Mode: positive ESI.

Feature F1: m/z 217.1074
- 83.0493 (15) <C5H7O+ loss of C5H10O4>
- 85.0648 (3)
- 89.0598 (10) <C4H9O2+ loss of C6H8O3>
- 101.0598 (14) <C5H9O2+ loss of C5H8O3>
- 111.0442 (58) <C6H7O2+ loss of C4H10O3>
- 127.0754 (5) <C7H11O2+ loss of C3H6O3>
- 129.0547 (23) <C6H9O3+ loss of C4H8O2>
- 155.0704 (100) <C8H11O3+ loss of C2H6O2>
- 173.0810 (91) <C8H13O4+ loss of C2H4O>
- 199.0966 (10) <C10H15O4+ loss of H2O>
- 217.1073 (70) <precursor>
ID: Composition C10H17O5+; not identified further. Confidence 0.99. Observed at 4.6 min.

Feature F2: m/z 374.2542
- 79.0545 (6) <C6H7+>
- 81.0702 (4) <C6H9+>
- 84.0810 (5) <C5H10N+>
- 85.0286 (33) <C4H5O2+>
- 86.0966 (21) <C5H12N+>
- 93.0700 (12) <C7H9+>
- 95.0856 (3) <C7H11+>
- 97.0649 (3) <C6H9O+>
- 107.0857 (10) <C8H11+>
- 109.1014 (7) <C8H13+>
- 110.0714 (5)
- 120.0809 (7) <C8H10N+>
- 129.1024 (5)
- 135.1169 (54) <C10H15+>
- 144.1021 (4) <C7H14NO2+>
- 145.0495 (4) <C6H9O4+>
- 149.1329 (3) <C11H17+>
- 150.0585 (2)
- 153.1276 (10) <C10H17O+>
- 157.1333 (3)
- 171.1379 (4) <C10H19O2+>
- 177.1275 (3) <C12H17O+ loss of C7H19NO5>
- 187.0867 (2)
- 195.1383 (2) <C12H19O2+ loss of C7H17NO4>
- 213.0761 (4)
- 275.1277 (3)
- 293.1020 (2)
- 293.1382 (4)
- 297.1697 (7) <C16H25O5+ loss of C3H11NO>
- 303.1225 (3)
- 311.1119 (3)
- 311.1485 (2)
- 321.1334 (5)
- 339.1072 (3)
- 339.1440 (5)
- 374.2565 (100) <precursor>
ID: Fragments are those of a acylcarnitine. Mass fits CAR 12:1;O2, C19H35NO6, as [M+H]+. Only the carbons, unsaturation and extra oxygens of the chain are known. Observed at 4.6 min.

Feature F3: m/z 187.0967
- 79.0541 (3)
- 81.0701 (20) <C6H9+ loss of C3H6O4>
- 83.0494 (13) <C5H7O+ loss of C4H8O3>
- 83.0858 (4)
- 88.0218 (12)
- 91.0539 (3)
- 95.0857 (8) <C7H11+ loss of C2H4O4>
- 101.0599 (43) <C5H9O2+ loss of C4H6O2>
- 109.0649 (57) <C7H9O+ loss of C2H6O3>
- 109.1013 (4)
- 111.0442 (49) <C6H7O2+ loss of C3H8O2>
- 117.0700 (4)
- 123.0806 (5) <C8H11O+ loss of CH2O2 + H2O>
- 127.0756 (7) <C7H11O2+ loss of C2H4O2>
- 129.0548 (35) <C6H9O3+ loss of C3H6O>
- 131.0859 (3)
- 137.0599 (100) <C8H9O2+ loss of CH6O2>
- 141.0912 (10) <C8H13O2+ loss of CH2O2>
- 145.0647 (5)
- 147.0652 (7) <C6H11O4+ loss of C3H4>
- 155.0704 (5) <C8H11O3+ loss of CH4O>
- 159.0806 (4)
- 169.0864 (5) <C9H13O3+ loss of H2O>
- 170.0966 (6)
- 187.0974 (31) <precursor>
ID: Composition C9H15O4+; not identified further. Confidence 1.00. Observed at 4.6 min.

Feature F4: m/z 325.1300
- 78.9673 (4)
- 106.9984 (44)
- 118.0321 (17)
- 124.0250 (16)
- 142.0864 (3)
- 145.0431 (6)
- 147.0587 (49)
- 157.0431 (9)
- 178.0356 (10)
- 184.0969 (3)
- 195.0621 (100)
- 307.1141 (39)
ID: Unknown. Observed at 4.7 min.

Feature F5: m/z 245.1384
- 83.0493 (22) <C5H7O+ loss of C7H14O4>
- 85.0285 (4) <C4H5O2+ loss of C8H16O3>
- 86.0965 (10)
- 95.0855 (5) <C7H11+ loss of C5H10O5>
- 101.0597 (53) <C5H9O2+ loss of C7H12O3>
- 111.0441 (100) <C6H7O2+ loss of C6H14O3>
- 123.0804 (4) <C8H11O+ loss of C4H10O4>
- 129.0546 (56) <C6H9O3+ loss of C6H12O2>
- 141.0909 (4) <C8H13O2+ loss of C4H8O3>
- 147.0652 (16) <C6H11O4+ loss of C6H10O>
- 169.0860 (18) <C9H13O3+ loss of C3H8O2>
- 187.0965 (33) <C9H15O4+ loss of C3H6O>
- 227.1283 (4) <C12H19O4+ loss of H2O>
- 245.1384 (65) <precursor>
ID: Composition C12H21O5+; not identified further. Confidence 0.99. Observed at 4.7 min.

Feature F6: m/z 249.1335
- 83.0493 (19) <C5H7O+ loss of C6H14O5>
- 97.0649 (13) <C6H9O+ loss of C5H12O5>
- 101.0597 (5) <C5H9O2+ loss of C6H12O4>
- 105.0699 (3)
- 107.0856 (4)
- 111.0442 (100) <C6H7O2+ loss of C5H14O4>
- 115.0755 (76) <C6H11O2+ loss of C5H10O4>
- 124.0758 (16)
- 126.0914 (24)
- 129.0547 (50) <C6H9O3+ loss of C5H12O3>
- 143.0704 (45) <C7H11O3+ loss of C4H10O3>
- 155.0704 (46) <C8H11O3+ loss of C3H10O3>
- 161.0811 (53) <C7H13O4+ loss of C4H8O2>
- 172.1337 (5)
- 173.0811 (35) <C8H13O4+ loss of C3H8O2>
- 187.0966 (49) <C9H15O4+ loss of C2H6O2>
- 189.0904 (4)
- 199.0968 (6) <C10H15O4+ loss of CH6O2>
- 203.1062 (5)
- 203.1435 (3)
- 217.1077 (48) <C10H17O5+ loss of CH4O>
- 232.1332 (5)
ID: C11H21O6+; most likely C11H20O6 as [M+H]+. No structure assigned. Confidence 0.98. Observed at 4.8 min.
Possible structures for C11H20O6 [M+H]+ (probability): 6-O-[2-(2-hydroxyethoxy)ethyl] 1-O-methyl hexanedioate, COC(=O)CCCCC(=O)OCCOCCO (in silico), p=0.13; O=C(O)CCCCCC(=O)OCCOCCO (in silico), p=0.04; none of these, p=0.83

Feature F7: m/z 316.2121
- 81.0701 (13) <C6H9+>
- 84.0808 (3) <C5H10N+>
- 85.0286 (16) <C4H5O2+>
- 86.0967 (5) <C5H12N+>
- 93.0699 (2)
- 95.0856 (74) <C7H11+>
- 99.0442 (17) <C5H7O2+>
- 99.0805 (13) <C6H11O+>
- 112.1122 (5) <C7H14N+>
- 113.0962 (62) <C7H13O+>
- 144.0808 (4) <C10H10N+ loss of C6H20O5>
- 144.1021 (3) <C7H14NO2+ loss of C9H16O3>
- 145.0499 (5) <C6H9O4+ loss of C10H21NO>
- 155.1066 (4) <C9H15O2+ loss of C7H15NO3>
- 171.1495 (4)
- 173.1182 (4) <C9H17O3+ loss of C7H13NO2>
- 194.0427 (3)
- 224.2008 (4) <C14H26NO+ loss of C2H4O4>
- 242.2118 (7) <C14H28NO2+ loss of C2H2O3>
- 257.1387 (14) <C13H21O5+ loss of C3H9N>
- 263.1281 (3)
- 281.1017 (2)
- 281.1382 (5)
- 284.1864 (3) <C15H26NO4+ loss of CH4O>
- 299.1472 (3)
- 299.2694 (9)
- 316.2132 (100) <precursor>
ID: Composition C16H30NO5+; not identified further. Confidence 0.92. Observed at 4.8 min.

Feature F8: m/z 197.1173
- 91.0542 (4) <C7H7+ loss of C4H10O3>
- 93.0699 (10) <C7H9+ loss of C4H8O3>
- 105.0699 (7) <C8H9+ loss of C3H8O3>
- 107.0856 (34) <C8H11+ loss of C3H6O3>
- 109.1013 (3) <C8H13+ loss of C3H4O3>
- 119.0856 (5) <C9H11+ loss of C2H6O3>
- 121.0649 (4) <C8H9O+ loss of C3H8O2>
- 133.1012 (33) <C10H13+ loss of CH2O2 + H2O>
- 135.1168 (54) <C10H15+ loss of CH2O3>
- 137.0598 (4) <C8H9O2+ loss of C3H8O>
- 137.0961 (5) <C9H13O+ loss of C2H4O2>
- 151.1118 (5) <C10H15O+ loss of CH2O2>
- 161.0962 (29) <C11H13O+ loss of 2 H2O>
- 179.1067 (100) <C11H15O2+ loss of H2O>
- 197.1171 (96) <precursor>
ID: [M+H]+ of Loliolide (C11H16O3); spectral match. CC1(C)CC(O)CC2(C)OC(=O)C=C12. Observed at 4.9 min.

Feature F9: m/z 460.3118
- 81.0701 (27) <C6H9+>
- 83.0858 (7) <C6H11+>
- 84.0445 (4)
- 84.0809 (11)
- 86.0965 (26)
- 87.0441 (23) <C4H7O2+>
- 89.0598 (100) <C4H9O2+>
- 99.0441 (4)
- 99.0805 (45) <C6H11O+>
- 103.0389 (17) <C4H7O3+>
- 104.0426 (3)
- 107.0704 (6) <C4H11O3+>
- 110.0711 (4)
- 117.0911 (7) <C6H13O2+>
- 120.0809 (10)
- 129.1020 (9)
- 131.0701 (3)
- 133.0860 (78) <C6H13O3+>
- 136.0758 (5)
- 143.1068 (42) <C8H15O2+>
- 151.0966 (7) <C6H15O4+>
- 177.1123 (16) <C8H17O4+>
- 187.1328 (31) <C10H19O3+>
- 195.1227 (7) <C8H19O5+>
- 231.1596 (9) <C12H23O4+>
- 249.1700 (9) <C12H25O5+>
- 293.1962 (7)
- 337.2226 (10)
- 361.1648 (4)
- 379.1380 (3)
- 397.1501 (4)
- 407.1312 (4)
- 425.1436 (5)
- 443.2850 (33) <C20H43O10+ loss of NH3>
- 447.3452 (7)
ID: Composition C20H46NO10+; not identified further. Confidence 1.00. Observed at 4.9 min.

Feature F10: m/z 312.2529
- 138.1276 (4) <C9H16N+ loss of C9H18O3>
- 142.1226 (4)
- 168.1383 (19) <C10H18NO+ loss of C8H16O2>
- 186.1489 (100) <C10H20NO2+ loss of C8H14O>
- 276.2320 (49) <C18H30NO+ loss of 2 H2O>
- 294.2425 (48) <C18H32NO2+ loss of H2O>
- 312.2527 (23) <precursor>
ID: C18H34NO3+; most likely C18H33NO3 as [M+H]+. No structure assigned. Confidence 0.87. Observed at 5.0 min.

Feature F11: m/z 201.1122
- 83.0493 (22) <C5H7O+ loss of C5H10O3>
- 95.0855 (3)
- 97.0648 (13) <C6H9O+ loss of C4H8O3>
- 111.0441 (100) <C6H7O2+ loss of C4H10O2>
- 115.0753 (49) <C6H11O2+ loss of C4H6O2>
- 129.0546 (56) <C6H9O3+ loss of C4H8O>
- 141.0910 (3)
- 143.0703 (19) <C7H11O3+ loss of C3H6O>
- 161.0809 (12) <C7H13O4+ loss of C3H4>
- 169.0859 (5) <C9H13O3+ loss of CH4O>
- 201.1121 (42) <precursor>
ID: Composition C10H17O4+; not identified further. Confidence 1.00. Observed at 5.0 min.

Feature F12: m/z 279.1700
- 86.0966 (100) <C5H12N+ loss of C10H11NO3>
- 107.0855 (4)
- 120.0808 (10) <C8H10N+ loss of C7H13NO3>
- 145.1016 (3)
- 149.0234 (6) <C8H5O3+ loss of C7H18N2>
- 166.0863 (8) <C9H12NO2+ loss of C6H11NO>
- 173.0961 (4)
- 180.1023 (3)
- 187.1120 (3)
- 192.1382 (9) <C12H18NO+ loss of C3H5NO2>
- 215.1068 (3)
- 220.1335 (20) <C13H18NO2+ loss of C2H5NO>
- 237.1597 (4)
- 262.1436 (10) <C15H20NO3+ loss of NH3>
- 279.1692 (12) <precursor>
ID: Composition C15H23N2O3+; not identified further. Confidence 1.00. Observed at 5.1 min.

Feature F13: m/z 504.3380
- 81.0701 (19) <C6H9+>
- 83.0858 (5) <C6H11+>
- 84.0809 (5)
- 86.0966 (15)
- 87.0442 (20) <C4H7O2+>
- 89.0598 (100) <C4H9O2+>
- 99.0805 (41) <C6H11O+>
- 107.0704 (5) <C4H11O3+>
- 120.0807 (6)
- 129.1022 (6)
- 131.0705 (4) <C6H11O3+>
- 133.0860 (75) <C6H13O3+>
- 136.0761 (3)
- 143.1068 (28) <C8H15O2+>
- 177.1123 (16) <C8H17O4+>
- 187.1329 (22) <C10H19O3+>
- 195.1229 (4) <C8H19O5+>
- 221.1379 (4)
- 231.1593 (5) <C12H23O4+>
- 239.1493 (10) <C10H23O6+>
- 249.1697 (5) <C12H25O5+>
- 447.3469 (5)
- 487.3119 (32) <C22H47O11+ loss of NH3>
ID: C22H50NO11+; most likely C22H46O11 as [M+NH4]+. No structure assigned. Confidence 0.99. Observed at 5.1 min.

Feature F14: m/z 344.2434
- 81.0701 (38) <C6H9+>
- 83.0858 (3) <C6H11+>
- 85.0286 (75) <C4H5O2+>
- 95.0855 (4) <C7H11+>
- 105.0700 (3) <C8H9+>
- 121.1011 (4) <C9H13+>
- 123.1169 (58) <C9H15+>
- 137.1326 (3) <C10H17+>
- 144.1020 (9) <C7H14NO2+>
- 147.1169 (13) <C11H15+ loss of C7H19NO5>
- 165.1276 (10) <C11H17O+ loss of C7H17NO4>
- 171.0658 (2)
- 214.1804 (2)
- 267.1591 (13) <C15H23O4+ loss of C3H11NO>
- 344.2440 (100) <precursor>
ID: CAR 11:1;O, C18H33NO5, [M+H]+; acylcarnitine by its class-specific fragments. Only the carbons, unsaturation and extra oxygens of the chain are known. Observed at 5.1 min.

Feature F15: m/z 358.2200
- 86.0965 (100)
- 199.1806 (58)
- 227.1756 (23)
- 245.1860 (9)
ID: Unknown. Observed at 5.1 min.

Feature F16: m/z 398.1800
- 84.0808 (16)
- 85.0284 (28) <C4H5O2+>
- 86.0966 (45)
- 120.0809 (26)
- 137.0600 (43) <C8H9O2+>
- 159.1172 (22) <C12H15+>
- 175.0751 (16) <C11H11O2+>
- 177.0910 (31) <C11H13O2+>
- 178.0323 (25)
- 189.0911 (28) <C12H13O2+>
- 201.0914 (30) <C13H13O2+ loss of C6H15NO6>
- 213.0912 (19) <C14H13O2+ loss of C5H15NO6>
- 219.1014 (25) <C13H15O3+ loss of C6H13NO5>
- 225.0910 (18)
- 229.1228 (20) <C15H17O2+ loss of C4H11NO6>
- 239.1071 (24) <C16H15O2+ loss of C3H13NO6>
- 243.1393 (17) <C16H19O2+ loss of C3H9NO6>
- 257.1167 (22) <C16H17O3+ loss of C3H11NO5>
- 271.1331 (26) <C17H19O3+ loss of C2H9NO5>
- 275.1280 (17) <C16H19O4+ loss of C3H9NO4>
- 285.1124 (37) <C17H17O4+ loss of C2H11NO4>
- 289.1435 (25) <C17H21O4+ loss of C2H7NO4>
- 299.1273 (48) <C18H19O4+ loss of CH9NO4>
- 299.1642 (23)
- 303.1227 (33) <C17H19O5+ loss of C2H9NO3>
- 317.1386 (74) <C18H21O5+ loss of CH7NO3>
- 317.1748 (21)
- 321.1333 (26) <C17H21O6+ loss of C2H7NO2>
- 327.1223 (35) <C19H19O5+ loss of H9NO3>
- 335.1487 (46) <C18H23O6+ loss of CH5NO2>
- 345.1332 (73) <C19H21O6+ loss of 2 H2O + NH3>
- 345.1703 (31)
- 363.1439 (100) <C19H23O7+ loss of H2O + NH3>
- 363.1818 (30)
- 381.1543 (71) <C19H25O8+ loss of NH3>
- 398.1847 (28) <precursor>
ID: Composition C19H28NO8+; not identified further. Confidence 1.00. Observed at 5.2 min.

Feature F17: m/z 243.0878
- 145.0757 (1)
- 172.0870 (16) <C10H10N3+ loss of C2HNO2>
- 174.1026 (1)
- 190.0975 (1)
- 198.0660 (2) <C11H8N3O+ loss of CH3NO>
- 200.0818 (4) <C11H10N3O+ loss of HNCO>
- 216.0769 (16) <C11H10N3O2+ loss of HCN>
- 218.0925 (1)
- 243.0876 (100) <precursor>
ID: [M+H]+ of lumichrome (C12H10N4O2); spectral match. [nH]1c(=O)[nH]c2nc3cc(C)c(C)cc3nc2c1=O A positional isomer or stereoisomer could give the same spectrum. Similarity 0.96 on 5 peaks. Observed at 5.3 min.

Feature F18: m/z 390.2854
- 81.0701 (3)
- 85.0285 (100) <C4H5O2+>
- 95.0855 (9) <C7H11+>
- 109.1012 (3)
- 144.1019 (7) <C7H14NO2+>
- 145.0496 (27) <C6H9O4+>
- 151.1482 (6) <C11H19+>
- 169.1588 (4)
- 204.1229 (4)
- 390.2852 (95) <precursor>
ID: acylcarnitine; CAR 13:0;O2; C20H39NO6; [M+H]+. Only the carbons, unsaturation and extra oxygens of the chain are known. Observed at 5.3 min.

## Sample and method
Source given for the study: environmental samples
Mass spectrometer: Q Exactive
Material: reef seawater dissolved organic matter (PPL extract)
Extract: solid-phase extraction (PPL)
Setting: coral reef, Moorea
Dataset: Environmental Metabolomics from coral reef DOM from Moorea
